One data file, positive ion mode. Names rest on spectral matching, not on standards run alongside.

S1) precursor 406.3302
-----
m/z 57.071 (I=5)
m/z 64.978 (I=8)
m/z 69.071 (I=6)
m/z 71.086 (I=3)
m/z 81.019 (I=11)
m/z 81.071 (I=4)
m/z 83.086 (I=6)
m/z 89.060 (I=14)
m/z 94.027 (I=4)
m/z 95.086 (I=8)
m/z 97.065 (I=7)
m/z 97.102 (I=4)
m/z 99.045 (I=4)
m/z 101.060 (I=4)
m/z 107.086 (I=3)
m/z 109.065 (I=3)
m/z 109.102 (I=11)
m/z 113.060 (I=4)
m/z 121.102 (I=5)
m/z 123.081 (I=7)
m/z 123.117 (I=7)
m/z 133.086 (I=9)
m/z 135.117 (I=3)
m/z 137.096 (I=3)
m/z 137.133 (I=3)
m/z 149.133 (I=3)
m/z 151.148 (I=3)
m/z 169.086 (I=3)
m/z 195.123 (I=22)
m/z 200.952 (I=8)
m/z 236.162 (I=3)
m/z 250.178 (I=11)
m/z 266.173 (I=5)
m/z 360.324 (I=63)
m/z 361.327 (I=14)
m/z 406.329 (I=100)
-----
Ion formula C23H45NNaO3+; adduct and structure open. Another ion of the same compound would help confirm this. Estimated probability 0.97. tR 11.9 min.
Peak assignments: m/z 57.071 C4H9+; m/z 69.071 C5H9+; m/z 71.086 C5H11+; m/z 81.071 C6H9+; m/z 83.086 C6H11+; m/z 94.027 C3H5NNaO+; m/z 95.086 C7H11+; m/z 97.065 C6H9O+; m/z 97.102 C7H13+; m/z 99.045 C5H7O2+; m/z 101.060 C5H9O2+; m/z 107.086 C8H11+; m/z 109.065 C7H9O+; m/z 109.102 C8H13+; m/z 113.060 C6H9O2+; m/z 121.102 C9H13+; m/z 123.081 C8H11O+; m/z 123.117 C9H15+; m/z 135.117 C10H15+; m/z 137.096 C9H13O+; m/z 137.133 C10H17+; m/z 149.133 C11H17+; m/z 151.148 C11H19+; m/z 169.086 C9H13O3+; m/z 250.178 C13H25NNaO2+; m/z 266.173 C13H25NNaO3+; m/z 360.324 C22H43NNaO+ (CH2O2 lost); m/z 406.329 precursor

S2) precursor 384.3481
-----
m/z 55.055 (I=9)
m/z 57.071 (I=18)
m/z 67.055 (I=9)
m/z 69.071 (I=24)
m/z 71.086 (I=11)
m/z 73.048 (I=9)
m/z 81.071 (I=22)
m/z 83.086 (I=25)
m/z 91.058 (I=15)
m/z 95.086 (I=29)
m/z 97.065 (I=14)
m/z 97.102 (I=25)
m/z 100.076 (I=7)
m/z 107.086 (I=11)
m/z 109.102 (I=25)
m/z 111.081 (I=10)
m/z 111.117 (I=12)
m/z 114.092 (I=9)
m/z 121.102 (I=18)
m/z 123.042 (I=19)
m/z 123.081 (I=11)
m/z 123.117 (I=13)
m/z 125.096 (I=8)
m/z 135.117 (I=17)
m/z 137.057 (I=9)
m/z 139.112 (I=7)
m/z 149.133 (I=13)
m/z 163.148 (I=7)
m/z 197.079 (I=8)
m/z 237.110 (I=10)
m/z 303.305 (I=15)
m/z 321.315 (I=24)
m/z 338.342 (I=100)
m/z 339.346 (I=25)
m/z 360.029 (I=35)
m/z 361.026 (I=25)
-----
Ion formula C23H46NO3+; adduct and structure open. Estimated probability 0.99. tR 11.9 min.
Peak assignments: m/z 55.055 C4H7+; m/z 57.071 C4H9+; m/z 67.055 C5H7+; m/z 69.071 C5H9+; m/z 71.086 C5H11+; m/z 81.071 C6H9+; m/z 83.086 C6H11+; m/z 95.086 C7H11+; m/z 97.065 C6H9O+; m/z 97.102 C7H13+; m/z 100.076 C5H10NO+; m/z 107.086 C8H11+; m/z 109.102 C8H13+; m/z 111.081 C7H11O+; m/z 111.117 C8H15+; m/z 114.092 C6H12NO+; m/z 121.102 C9H13+; m/z 123.081 C8H11O+; m/z 123.117 C9H15+; m/z 125.096 C8H13O+; m/z 135.117 C10H15+; m/z 139.112 C9H15O+; m/z 149.133 C11H17+; m/z 163.148 C12H19+; m/z 303.305 C22H39+ (CH7NO3 lost); m/z 321.315 C22H41O+ (CH5NO2 lost); m/z 338.342 C22H44NO+ (CH2O2 lost)

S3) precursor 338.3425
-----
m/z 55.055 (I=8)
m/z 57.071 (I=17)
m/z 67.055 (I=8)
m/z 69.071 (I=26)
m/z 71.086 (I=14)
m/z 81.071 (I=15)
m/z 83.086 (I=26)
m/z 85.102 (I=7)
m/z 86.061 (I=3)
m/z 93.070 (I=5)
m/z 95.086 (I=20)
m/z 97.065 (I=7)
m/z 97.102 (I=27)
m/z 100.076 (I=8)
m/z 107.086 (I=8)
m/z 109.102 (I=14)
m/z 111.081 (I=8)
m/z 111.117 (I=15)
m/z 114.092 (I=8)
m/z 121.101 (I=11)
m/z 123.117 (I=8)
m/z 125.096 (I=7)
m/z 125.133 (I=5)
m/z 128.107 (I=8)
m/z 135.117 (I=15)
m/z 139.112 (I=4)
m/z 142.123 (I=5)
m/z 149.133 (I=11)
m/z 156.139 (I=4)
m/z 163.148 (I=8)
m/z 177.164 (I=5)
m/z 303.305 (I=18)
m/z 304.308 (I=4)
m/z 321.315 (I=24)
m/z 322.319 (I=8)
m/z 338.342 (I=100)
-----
FA 22:1 amide, C22H43NO, [M+H]+ (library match). Co-elutes with S2, which gives this ion as a fragment: possibly formed in the source. tR 11.9 min.
Peak assignments: m/z 55.055 C4H7+; m/z 57.071 C4H9+; m/z 67.055 C5H7+; m/z 69.071 C5H9+; m/z 71.086 C5H11+; m/z 81.071 C6H9+; m/z 83.086 C6H11+; m/z 85.102 C6H13+; m/z 86.061 C4H8NO+; m/z 93.070 C7H9+; m/z 95.086 C7H11+; m/z 97.065 C6H9O+; m/z 97.102 C7H13+; m/z 100.076 C5H10NO+; m/z 107.086 C8H11+; m/z 109.102 C8H13+; m/z 111.081 C7H11O+; m/z 111.117 C8H15+; m/z 114.092 C6H12NO+; m/z 121.101 C9H13+; m/z 123.117 C9H15+; m/z 125.096 C8H13O+; m/z 125.133 C9H17+; m/z 128.107 C7H14NO+; m/z 135.117 C10H15+; m/z 139.112 C9H15O+; m/z 142.123 C8H16NO+; m/z 149.133 C11H17+; m/z 156.139 C9H18NO+; m/z 163.148 C12H19+; m/z 177.164 C13H21+; m/z 303.305 C22H39+ (H2O + NH3 lost); m/z 321.315 C22H41O+ (NH3 lost); m/z 338.342 precursor

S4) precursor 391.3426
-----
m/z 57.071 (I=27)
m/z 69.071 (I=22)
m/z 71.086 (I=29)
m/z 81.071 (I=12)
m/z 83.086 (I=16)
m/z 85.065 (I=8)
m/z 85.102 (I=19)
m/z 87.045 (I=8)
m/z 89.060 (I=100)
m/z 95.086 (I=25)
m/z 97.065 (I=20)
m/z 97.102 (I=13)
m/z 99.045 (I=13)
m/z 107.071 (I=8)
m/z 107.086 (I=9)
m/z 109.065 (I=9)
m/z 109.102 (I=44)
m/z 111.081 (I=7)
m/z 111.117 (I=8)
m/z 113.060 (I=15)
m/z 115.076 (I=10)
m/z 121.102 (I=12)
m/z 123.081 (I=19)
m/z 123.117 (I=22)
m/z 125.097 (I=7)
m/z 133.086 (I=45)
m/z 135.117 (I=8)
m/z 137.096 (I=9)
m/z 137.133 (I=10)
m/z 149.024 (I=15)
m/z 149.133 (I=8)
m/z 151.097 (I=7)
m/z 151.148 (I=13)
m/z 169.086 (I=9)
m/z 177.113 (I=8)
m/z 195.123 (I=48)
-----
Ion C22H47O5+, likely [M+H]+ of C22H46O5; structure open. Estimated probability 0.96. tR 11.8 min.
Ranked candidates for C22H46O5 [M+H]+: 2-[2-[2-(2-tetradecoxyethoxy)ethoxy]ethoxy]ethanol, CCCCCCCCCCCCCCOCCOCCOCCOCCO (27%); not listed (73%)
Peak assignments: m/z 57.071 C4H9+; m/z 69.071 C5H9+; m/z 71.086 C5H11+; m/z 81.071 C6H9+; m/z 83.086 C6H11+; m/z 85.065 C5H9O+; m/z 85.102 C6H13+; m/z 87.045 C4H7O2+; m/z 95.086 C7H11+; m/z 97.065 C6H9O+; m/z 97.102 C7H13+; m/z 99.045 C5H7O2+; m/z 107.071 C4H11O3+; m/z 107.086 C8H11+; m/z 109.065 C7H9O+; m/z 109.102 C8H13+; m/z 111.081 C7H11O+; m/z 111.117 C8H15+; m/z 113.060 C6H9O2+; m/z 115.076 C6H11O2+; m/z 121.102 C9H13+; m/z 123.081 C8H11O+; m/z 123.117 C9H15+; m/z 125.097 C8H13O+; m/z 135.117 C10H15+; m/z 137.096 C9H13O+; m/z 137.133 C10H17+; m/z 149.133 C11H17+; m/z 151.097 C6H15O4+; m/z 151.148 C11H19+; m/z 195.123 C8H19O5+

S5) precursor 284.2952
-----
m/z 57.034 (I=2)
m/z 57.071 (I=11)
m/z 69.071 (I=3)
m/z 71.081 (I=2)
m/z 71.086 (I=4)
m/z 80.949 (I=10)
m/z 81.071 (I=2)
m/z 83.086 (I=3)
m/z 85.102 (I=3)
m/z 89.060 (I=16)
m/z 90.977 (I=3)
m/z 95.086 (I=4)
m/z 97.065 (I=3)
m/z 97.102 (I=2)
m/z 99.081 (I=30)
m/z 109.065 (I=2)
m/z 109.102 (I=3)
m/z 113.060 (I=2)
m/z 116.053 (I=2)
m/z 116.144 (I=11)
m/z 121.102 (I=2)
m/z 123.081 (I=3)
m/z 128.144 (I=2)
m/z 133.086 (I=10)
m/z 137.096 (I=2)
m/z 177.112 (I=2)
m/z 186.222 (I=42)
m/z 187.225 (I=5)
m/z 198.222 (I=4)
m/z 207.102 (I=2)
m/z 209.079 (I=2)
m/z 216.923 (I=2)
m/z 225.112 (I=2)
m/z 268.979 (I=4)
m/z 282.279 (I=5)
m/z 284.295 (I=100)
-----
Ion C18H38NO+, likely [M+H]+ of C18H37NO; structure open. Estimated probability 0.91. tR 11.9 min.
Peak assignments: m/z 57.034 C3H5O+; m/z 57.071 C4H9+; m/z 69.071 C5H9+; m/z 71.086 C5H11+; m/z 81.071 C6H9+; m/z 83.086 C6H11+; m/z 85.102 C6H13+; m/z 95.086 C7H11+; m/z 97.065 C6H9O+; m/z 97.102 C7H13+; m/z 99.081 C6H11O+; m/z 109.102 C8H13+; m/z 116.144 C7H18N+; m/z 121.102 C9H13+; m/z 128.144 C8H18N+; m/z 186.222 C12H28N+ (C6H10O lost); m/z 198.222 C13H28N+ (C5H10O lost); m/z 284.295 precursor

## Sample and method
MS platform: Q Exactive HF-X
Run details: run type: blank; method: positive mode, MS2, Q Exactive HF-X
Study: DOM Interlab-LCMS 2021 - lab 18
Repository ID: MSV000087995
